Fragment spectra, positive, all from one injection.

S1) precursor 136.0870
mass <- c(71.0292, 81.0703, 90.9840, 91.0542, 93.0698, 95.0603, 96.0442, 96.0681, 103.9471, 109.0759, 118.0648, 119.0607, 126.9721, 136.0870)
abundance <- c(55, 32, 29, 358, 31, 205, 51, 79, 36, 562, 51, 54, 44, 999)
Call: Composition C7H10N3+; not identified further. Retention time: 7.6 min.
Peak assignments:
- m/z 81.0703 C6H9+
- m/z 95.0603 C5H7N2+
- m/z 109.0759 C6H9N2+
- m/z 119.0607 C7H7N2+
- m/z 136.0870 precursor

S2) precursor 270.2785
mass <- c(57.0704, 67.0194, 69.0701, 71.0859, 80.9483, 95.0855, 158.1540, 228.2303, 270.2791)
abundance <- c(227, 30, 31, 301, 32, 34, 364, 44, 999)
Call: C17H36NO+; most likely C17H35NO as [M+H]+. No structure assigned. Retention time: 7.7 min.
Peak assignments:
- m/z 57.0704 C4H9+
- m/z 69.0701 C5H9+
- m/z 71.0859 C5H11+
- m/z 95.0855 C7H11+
- m/z 158.1540 C9H20NO+
- m/z 270.2791 precursor
Candidates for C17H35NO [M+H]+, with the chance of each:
- N,N-bis(2-ethylhexyl)formamide, CCCCC(CC)CN(C=O)CC(CC)CCCC: 0.28
- N,N-dioctylformamide, CCCCCCCCN(C=O)CCCCCCCC: 0.06
- N-octylnonanamide, CCCCCCCCNC(=O)CCCCCCCC: 0.04
- none of these: 0.62

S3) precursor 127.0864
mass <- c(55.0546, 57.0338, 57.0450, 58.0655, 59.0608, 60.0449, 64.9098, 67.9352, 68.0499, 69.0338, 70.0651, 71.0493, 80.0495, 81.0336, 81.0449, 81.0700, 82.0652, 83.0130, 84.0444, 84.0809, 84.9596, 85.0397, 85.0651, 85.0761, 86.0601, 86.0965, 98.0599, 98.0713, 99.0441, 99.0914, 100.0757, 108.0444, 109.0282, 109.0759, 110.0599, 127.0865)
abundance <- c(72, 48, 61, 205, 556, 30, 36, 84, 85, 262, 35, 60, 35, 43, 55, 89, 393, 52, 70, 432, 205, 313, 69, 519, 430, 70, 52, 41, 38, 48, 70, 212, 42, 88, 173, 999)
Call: Composition C6H11N2O+; not identified further. Retention time: 7.7 min.
Peak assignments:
- m/z 55.0546 C4H7+
- m/z 57.0338 C3H5O+
- m/z 57.0450 C2H5N2+
- m/z 58.0655 C3H8N+
- m/z 59.0608 C2H7N2+
- m/z 60.0449 C2H6NO+
- m/z 68.0499 C4H6N+
- m/z 69.0338 C4H5O+
- m/z 70.0651 C4H8N+
- m/z 71.0493 C4H7O+
- m/z 80.0495 C5H6N+
- m/z 81.0336 C5H5O+
- m/z 81.0449 C4H5N2+
- m/z 82.0652 C5H8N+
- m/z 84.0444 C4H6NO+
- m/z 84.0809 C5H10N+
- m/z 85.0397 C3H5N2O+
- m/z 85.0651 C5H9O+
- m/z 85.0761 C4H9N2+
- m/z 86.0601 C4H8NO+
- m/z 98.0599 C5H8NO+
- m/z 99.0914 C5H11N2+
- m/z 100.0757 C5H10NO+
- m/z 109.0759 C6H9N2+
- m/z 110.0599 C6H8NO+
- m/z 127.0865 precursor

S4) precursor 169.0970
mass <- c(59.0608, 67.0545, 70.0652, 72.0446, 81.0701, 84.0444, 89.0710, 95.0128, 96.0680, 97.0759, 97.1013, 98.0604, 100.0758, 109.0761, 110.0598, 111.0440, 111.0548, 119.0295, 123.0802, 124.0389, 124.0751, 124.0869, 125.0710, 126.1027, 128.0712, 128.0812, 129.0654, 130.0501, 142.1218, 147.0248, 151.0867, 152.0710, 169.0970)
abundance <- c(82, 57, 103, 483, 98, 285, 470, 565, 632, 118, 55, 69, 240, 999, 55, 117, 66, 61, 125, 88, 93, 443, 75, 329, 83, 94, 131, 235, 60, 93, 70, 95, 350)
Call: Composition C8H13N2O2+; not identified further. Retention time: 8.0 min.
Peak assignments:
- m/z 59.0608 C2H7N2+
- m/z 67.0545 C5H7+
- m/z 70.0652 C4H8N+
- m/z 72.0446 C3H6NO+
- m/z 81.0701 C6H9+
- m/z 84.0444 C4H6NO+
- m/z 89.0710 C3H9N2O+
- m/z 95.0128 C5H3O2+
- m/z 97.0759 C5H9N2+
- m/z 97.1013 C7H13+
- m/z 98.0604 C5H8NO+
- m/z 100.0758 C5H10NO+
- m/z 109.0761 C6H9N2+
- m/z 110.0598 C6H8NO+
- m/z 111.0440 C6H7O2+
- m/z 111.0548 C5H7N2O+
- m/z 124.0389 C6H6NO2+
- m/z 124.0751 C7H10NO+
- m/z 125.0710 C6H9N2O+
- m/z 128.0712 C6H10NO2+
- m/z 129.0654 C5H9N2O2+
- m/z 151.0867 C8H11N2O+
- m/z 152.0710 C8H10NO2+
- m/z 169.0970 precursor

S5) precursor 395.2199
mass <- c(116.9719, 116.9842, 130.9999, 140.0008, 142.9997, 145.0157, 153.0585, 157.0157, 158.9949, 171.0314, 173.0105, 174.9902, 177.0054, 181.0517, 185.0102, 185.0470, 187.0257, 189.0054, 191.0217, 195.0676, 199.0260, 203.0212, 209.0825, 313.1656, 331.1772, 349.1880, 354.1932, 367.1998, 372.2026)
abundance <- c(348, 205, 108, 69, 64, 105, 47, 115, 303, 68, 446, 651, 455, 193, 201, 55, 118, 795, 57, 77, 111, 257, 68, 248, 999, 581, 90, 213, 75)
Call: Unassigned. Retention time: 8.1 min.

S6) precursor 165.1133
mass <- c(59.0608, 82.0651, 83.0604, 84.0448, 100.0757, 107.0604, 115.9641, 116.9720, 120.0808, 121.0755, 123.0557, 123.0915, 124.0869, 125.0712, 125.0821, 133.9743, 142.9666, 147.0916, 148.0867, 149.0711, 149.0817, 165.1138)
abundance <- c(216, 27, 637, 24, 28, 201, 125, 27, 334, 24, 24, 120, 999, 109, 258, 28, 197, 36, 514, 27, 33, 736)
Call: Composition C8H13N4+; not identified further. Retention time: 8.1 min.
Peak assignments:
- m/z 59.0608 C2H7N2+
- m/z 83.0604 C4H7N2+
- m/z 107.0604 C6H7N2+
- m/z 123.0915 C7H11N2+
- m/z 124.0869 C6H10N3+
- m/z 125.0821 C5H9N4+
- m/z 148.0867 C8H10N3+
- m/z 165.1138 precursor

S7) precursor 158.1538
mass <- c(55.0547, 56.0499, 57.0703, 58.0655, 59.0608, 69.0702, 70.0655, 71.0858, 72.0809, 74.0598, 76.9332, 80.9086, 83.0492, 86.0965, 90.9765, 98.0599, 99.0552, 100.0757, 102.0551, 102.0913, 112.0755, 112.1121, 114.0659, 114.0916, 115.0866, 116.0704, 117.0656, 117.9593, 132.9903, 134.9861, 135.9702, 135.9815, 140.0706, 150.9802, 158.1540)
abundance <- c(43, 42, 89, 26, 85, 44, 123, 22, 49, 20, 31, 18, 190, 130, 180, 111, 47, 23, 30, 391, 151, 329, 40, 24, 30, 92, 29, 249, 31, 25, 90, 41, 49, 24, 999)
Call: C9H20NO+; most likely C9H19NO as [M+H]+. No structure assigned. Retention time: 8.9 min.
Peak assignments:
- m/z 55.0547 C4H7+
- m/z 56.0499 C3H6N+
- m/z 57.0703 C4H9+
- m/z 58.0655 C3H8N+
- m/z 69.0702 C5H9+
- m/z 70.0655 C4H8N+
- m/z 71.0858 C5H11+
- m/z 72.0809 C4H10N+
- m/z 74.0598 C3H8NO+
- m/z 83.0492 C5H7O+
- m/z 86.0965 C5H12N+
- m/z 100.0757 C5H10NO+
- m/z 102.0913 C5H12NO+
- m/z 112.1121 C7H14N+
- m/z 114.0916 C6H12NO+
- m/z 158.1540 precursor

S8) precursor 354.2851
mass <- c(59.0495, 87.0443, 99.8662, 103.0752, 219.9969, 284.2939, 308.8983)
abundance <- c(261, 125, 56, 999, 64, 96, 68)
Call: C17H40NO6+; most likely C17H36O6 as [M+NH4]+. No structure assigned. Likely class: Organooxygen compounds. Retention time: 9.3 min.
Peak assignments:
- m/z 59.0495 C3H7O+
- m/z 87.0443 C4H7O2+
- m/z 103.0752 C5H11O2+
Candidates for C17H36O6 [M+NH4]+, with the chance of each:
- CCCCOCCOCCOCOCCOCCOCCCC: 0.24
- none of these: 0.76

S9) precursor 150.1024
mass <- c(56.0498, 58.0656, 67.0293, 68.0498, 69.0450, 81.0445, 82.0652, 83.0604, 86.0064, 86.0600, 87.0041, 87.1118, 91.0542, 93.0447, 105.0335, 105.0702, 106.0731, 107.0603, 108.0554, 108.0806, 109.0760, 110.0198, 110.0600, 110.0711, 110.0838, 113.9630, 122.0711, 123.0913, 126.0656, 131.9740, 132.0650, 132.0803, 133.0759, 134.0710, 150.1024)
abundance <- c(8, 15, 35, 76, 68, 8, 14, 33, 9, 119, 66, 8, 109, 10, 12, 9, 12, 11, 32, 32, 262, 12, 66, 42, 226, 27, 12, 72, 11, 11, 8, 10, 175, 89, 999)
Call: Composition C8H12N3+; not identified further. Retention time: 9.3 min.
Peak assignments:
- m/z 58.0656 C3H8N+
- m/z 67.0293 C3H3N2+
- m/z 68.0498 C4H6N+
- m/z 69.0450 C3H5N2+
- m/z 82.0652 C5H8N+
- m/z 83.0604 C4H7N2+
- m/z 91.0542 C7H7+
- m/z 107.0603 C6H7N2+
- m/z 108.0554 C5H6N3+
- m/z 108.0806 C7H10N+
- m/z 109.0760 C6H9N2+
- m/z 110.0711 C5H8N3+
- m/z 122.0711 C6H8N3+
- m/z 123.0913 C7H11N2+
- m/z 133.0759 C8H9N2+
- m/z 134.0710 C7H8N3+
- m/z 150.1024 precursor

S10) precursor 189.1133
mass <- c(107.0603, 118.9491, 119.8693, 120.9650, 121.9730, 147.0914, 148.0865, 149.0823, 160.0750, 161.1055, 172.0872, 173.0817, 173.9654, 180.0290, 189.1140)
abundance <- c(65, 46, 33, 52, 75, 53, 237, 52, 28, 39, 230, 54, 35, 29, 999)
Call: Composition C10H13N4+; not identified further. Retention time: 9.5 min.
Peak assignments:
- m/z 107.0603 C6H7N2+
- m/z 147.0914 C9H11N2+
- m/z 148.0865 C8H10N3+
- m/z 149.0823 C7H9N4+
- m/z 160.0750 C8H8N4+•
- m/z 172.0872 C10H10N3+
- m/z 173.0817 C9H9N4+
- m/z 189.1140 precursor

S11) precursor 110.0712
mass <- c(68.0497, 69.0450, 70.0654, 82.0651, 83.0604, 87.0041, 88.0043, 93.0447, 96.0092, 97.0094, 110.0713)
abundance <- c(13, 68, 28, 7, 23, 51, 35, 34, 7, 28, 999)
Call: Composition C5H8N3+; not identified further. Retention time: 9.5 min.
Peak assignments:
- m/z 68.0497 C4H6N+
- m/z 69.0450 C3H5N2+
- m/z 70.0654 C4H8N+
- m/z 83.0604 C4H7N2+
- m/z 93.0447 C5H5N2+
- m/z 110.0713 precursor

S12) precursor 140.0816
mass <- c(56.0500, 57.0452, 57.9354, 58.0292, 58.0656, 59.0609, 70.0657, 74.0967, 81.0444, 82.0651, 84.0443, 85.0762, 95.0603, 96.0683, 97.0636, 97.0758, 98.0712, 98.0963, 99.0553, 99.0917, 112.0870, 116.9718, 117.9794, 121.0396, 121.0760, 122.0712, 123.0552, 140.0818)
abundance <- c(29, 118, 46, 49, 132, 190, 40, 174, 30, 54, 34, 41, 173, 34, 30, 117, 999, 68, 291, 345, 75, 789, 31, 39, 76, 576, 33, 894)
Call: C6H10N3O+; most likely C6H9N3O as [M+H]+. No structure assigned. Likely class: Organonitrogen compounds. Retention time: 9.7 min.
Peak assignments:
- m/z 57.0452 C2H5N2+
- m/z 58.0292 C2H4NO+
- m/z 58.0656 C3H8N+
- m/z 59.0609 C2H7N2+
- m/z 82.0651 C5H8N+
- m/z 85.0762 C4H9N2+
- m/z 95.0603 C5H7N2+
- m/z 97.0758 C5H9N2+
- m/z 98.0712 C4H8N3+
- m/z 99.0553 C4H7N2O+
- m/z 112.0870 C5H10N3+
- m/z 122.0712 C6H8N3+
- m/z 140.0818 precursor
Candidates, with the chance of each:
- N-(1-methylpyrazol-4-yl)acetamide, CC(=O)Nc1cnn(C)c1 as [M+H]+: 0.07
- N-(3-methyl-1H-imidazol-3-ium-5-yl)acetamide, CC(=O)Nc1c[n+](C)c[nH]1 as [M+H]+: 0.04
- none of these: 0.89

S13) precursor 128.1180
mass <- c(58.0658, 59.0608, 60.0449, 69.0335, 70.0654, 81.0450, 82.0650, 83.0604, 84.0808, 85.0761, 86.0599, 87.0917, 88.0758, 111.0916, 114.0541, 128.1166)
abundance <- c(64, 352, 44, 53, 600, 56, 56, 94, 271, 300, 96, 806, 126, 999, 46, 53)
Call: Composition C6H14N3+; not identified further. Retention time: 9.9 min.
Peak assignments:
- m/z 58.0658 C3H8N+
- m/z 59.0608 C2H7N2+
- m/z 70.0654 C4H8N+
- m/z 82.0650 C5H8N+
- m/z 83.0604 C4H7N2+
- m/z 84.0808 C5H10N+
- m/z 85.0761 C4H9N2+
- m/z 87.0917 C4H11N2+
- m/z 111.0916 C6H11N2+

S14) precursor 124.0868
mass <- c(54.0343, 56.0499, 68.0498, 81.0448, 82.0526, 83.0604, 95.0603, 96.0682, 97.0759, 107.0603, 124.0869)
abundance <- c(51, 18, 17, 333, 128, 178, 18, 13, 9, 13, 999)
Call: Composition C6H10N3+; not identified further. Retention time: 10.0 min.
Peak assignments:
- m/z 54.0343 C3H4N+
- m/z 56.0499 C3H6N+
- m/z 68.0498 C4H6N+
- m/z 81.0448 C4H5N2+
- m/z 83.0604 C4H7N2+
- m/z 95.0603 C5H7N2+
- m/z 107.0603 C6H7N2+
- m/z 124.0869 precursor

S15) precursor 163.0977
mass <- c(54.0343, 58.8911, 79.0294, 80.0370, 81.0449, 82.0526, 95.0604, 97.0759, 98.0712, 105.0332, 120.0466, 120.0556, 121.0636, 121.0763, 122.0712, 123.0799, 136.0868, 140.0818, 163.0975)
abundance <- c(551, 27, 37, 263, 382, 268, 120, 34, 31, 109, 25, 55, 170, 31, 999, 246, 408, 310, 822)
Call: Composition C8H11N4+; not identified further. Retention time: 10.0 min.
Peak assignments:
- m/z 54.0343 C3H4N+
- m/z 80.0370 C4H4N2+•
- m/z 81.0449 C4H5N2+
- m/z 95.0604 C5H7N2+
- m/z 120.0556 C6H6N3+
- m/z 121.0636 C6H7N3+•
- m/z 122.0712 C6H8N3+
- m/z 123.0799 C6H9N3+•
- m/z 136.0868 C7H10N3+
- m/z 163.0975 precursor

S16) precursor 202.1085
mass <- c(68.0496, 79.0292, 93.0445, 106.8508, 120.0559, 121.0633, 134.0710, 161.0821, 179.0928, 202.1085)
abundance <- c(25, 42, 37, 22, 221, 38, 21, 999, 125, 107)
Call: Composition C10H12N5+; not identified further. Retention time: 10.1 min.
Peak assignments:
- m/z 79.0292 C4H3N2+
- m/z 120.0559 C6H6N3+
- m/z 161.0821 C8H9N4+
- m/z 202.1085 precursor

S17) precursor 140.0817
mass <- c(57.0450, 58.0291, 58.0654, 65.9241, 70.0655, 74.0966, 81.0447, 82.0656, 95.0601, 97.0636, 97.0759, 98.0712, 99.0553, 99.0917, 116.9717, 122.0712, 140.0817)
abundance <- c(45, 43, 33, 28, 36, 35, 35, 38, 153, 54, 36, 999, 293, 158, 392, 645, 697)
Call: C6H10N3O+; most likely C6H9N3O as [M+H]+. No structure assigned. Likely class: Organonitrogen compounds. Retention time: 10.2 min.
Peak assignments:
- m/z 57.0450 C2H5N2+
- m/z 58.0291 C2H4NO+
- m/z 95.0601 C5H7N2+
- m/z 98.0712 C4H8N3+
- m/z 99.0553 C4H7N2O+
- m/z 122.0712 C6H8N3+
- m/z 140.0817 precursor

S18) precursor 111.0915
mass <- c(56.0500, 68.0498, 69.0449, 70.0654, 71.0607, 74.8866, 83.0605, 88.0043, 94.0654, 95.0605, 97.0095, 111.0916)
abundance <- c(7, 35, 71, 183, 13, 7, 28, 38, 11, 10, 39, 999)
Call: Composition C6H11N2+; not identified further. Retention time: 10.2 min.
Peak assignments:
- m/z 68.0498 C4H6N+
- m/z 69.0449 C3H5N2+
- m/z 70.0654 C4H8N+
- m/z 71.0607 C3H7N2+
- m/z 83.0605 C4H7N2+
- m/z 94.0654 C6H8N+
- m/z 95.0605 C5H7N2+
- m/z 111.0916 precursor

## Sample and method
Source: Homo sapiens
Instrument: Q Exactive
Method: C18 RP-UHPLC, positive mode, Q Exactive
Material: urine
Title: IIN - Seed Urine Data
Accession: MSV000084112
